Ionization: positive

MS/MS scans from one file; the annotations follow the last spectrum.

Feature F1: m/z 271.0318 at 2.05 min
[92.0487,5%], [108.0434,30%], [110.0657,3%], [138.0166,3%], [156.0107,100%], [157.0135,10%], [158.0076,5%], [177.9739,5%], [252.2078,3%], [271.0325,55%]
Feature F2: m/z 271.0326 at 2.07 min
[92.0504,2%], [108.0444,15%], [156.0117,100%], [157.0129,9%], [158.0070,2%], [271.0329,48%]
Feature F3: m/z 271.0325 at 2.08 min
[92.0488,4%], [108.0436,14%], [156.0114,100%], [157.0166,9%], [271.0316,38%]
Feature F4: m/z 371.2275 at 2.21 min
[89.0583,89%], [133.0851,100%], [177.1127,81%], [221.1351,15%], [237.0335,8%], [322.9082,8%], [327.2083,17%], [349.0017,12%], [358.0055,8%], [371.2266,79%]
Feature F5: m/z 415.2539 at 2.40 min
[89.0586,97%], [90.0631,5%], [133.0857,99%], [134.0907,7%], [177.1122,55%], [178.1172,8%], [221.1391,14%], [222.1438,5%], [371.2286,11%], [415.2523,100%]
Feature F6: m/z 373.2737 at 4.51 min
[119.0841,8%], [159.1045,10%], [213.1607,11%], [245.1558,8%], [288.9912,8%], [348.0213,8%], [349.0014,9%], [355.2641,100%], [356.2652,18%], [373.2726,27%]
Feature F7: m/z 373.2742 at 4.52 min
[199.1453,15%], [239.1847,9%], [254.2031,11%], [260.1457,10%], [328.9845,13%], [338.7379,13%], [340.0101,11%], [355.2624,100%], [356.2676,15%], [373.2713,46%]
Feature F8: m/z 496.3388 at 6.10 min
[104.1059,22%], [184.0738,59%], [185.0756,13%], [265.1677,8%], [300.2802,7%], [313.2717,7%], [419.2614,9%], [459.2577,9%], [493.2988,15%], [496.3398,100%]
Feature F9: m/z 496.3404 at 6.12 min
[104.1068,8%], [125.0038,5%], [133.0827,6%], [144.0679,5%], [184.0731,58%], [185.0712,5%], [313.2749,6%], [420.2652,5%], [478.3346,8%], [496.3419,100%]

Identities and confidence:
F1 (271.0318): Formula C9H10N4O2S2, ion [M+H]+. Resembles sulfamethizole (Cc1nnc(NS(=O)(=O)c2ccc(N)cc2)s1) but not peak for peak; possibly an isomer.
Peaks: m/z 271.0325 C9H11N4O2S2+ precursor; m/z 156.0107 C6H6NO2S+; m/z 108.0434 C6H6NO+; m/z 92.0487 C6H6N+
F2 (271.0326): Level 2: sulfamethizole | C9H10N4O2S2 | [M+H]+ | Cc1nnc(NS(=O)(=O)c2ccc(N)cc2)s1.
Peaks: m/z 271.0329 C9H11N4O2S2+ precursor; m/z 156.0117 C6H6NO2S+ (*S(=O)(=O)c1ccc(N)cc1); m/z 108.0444 C6H6NO+
F3 (271.0325): [M+H]+ of sulfamethizole (C9H10N4O2S2); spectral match. Cc1nnc(NS(=O)(=O)c2ccc(N)cc2)s1.
Peaks: m/z 271.0316 C9H11N4O2S2+ precursor; m/z 156.0114 C6H6NO2S+ (*S(=O)(=O)c1ccc(N)cc1); m/z 108.0436 C6H6NO+; m/z 92.0488 C6H6N+ (*c1ccc(N)cc1)
F4 (371.2275): The ion is C16H35O9+.
Peaks: m/z 371.2266 C16H35O9+ precursor; m/z 177.1127 C8H17O4+; m/z 133.0851 C6H13O3+
F5 (415.2539): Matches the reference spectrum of Nonaethylene glycol. Formula C18H38O10, ion [M+H]+, structure OCCOCCOCCOCCOCCOCCOCCOCCOCCO.
Peaks: m/z 415.2523 C18H39O10+ precursor; m/z 371.2286 C16H35O9+ (loss of C2H4O); m/z 177.1122 C8H17O4+ (*CCOCCOCCOCCO); m/z 133.0857 C6H13O3+ (*CCOCCOCCO); m/z 89.0586 C4H9O2+ (*CCOCCO)
F6 (373.2737): The ion is C24H37O3+. Likely class: Steroids and steroid derivatives.
Peaks: m/z 373.2726 C24H37O3+ precursor; m/z 355.2641 C24H35O2+ (loss of H2O)
F7 (373.2742): The ion is C24H37O3+.
Peaks: m/z 373.2713 C24H37O3+ precursor; m/z 355.2624 C24H35O2+ (loss of H2O); m/z 254.2031 C19H26+•
F8 (496.3388): [M+H]+ of LPC 16:0, C24H50NO7P (rule-based lipid annotation).
Peaks: m/z 496.3398 C24H51NO7P+ precursor; m/z 265.1677 C15H23NO3+•; m/z 184.0738 C5H15NO4P+; m/z 104.1059 C5H14NO+
F9 (496.3404): [M+H]+ of LPC 16:0, C24H50NO7P (rule-based lipid annotation). The spectrum gives chain length, not branching or attachment site.
Peaks: m/z 496.3419 C24H51NO7P+ precursor; m/z 313.2749 C22H35N+•; m/z 184.0731 C5H15NO4P+; m/z 104.1068 C5H14NO+
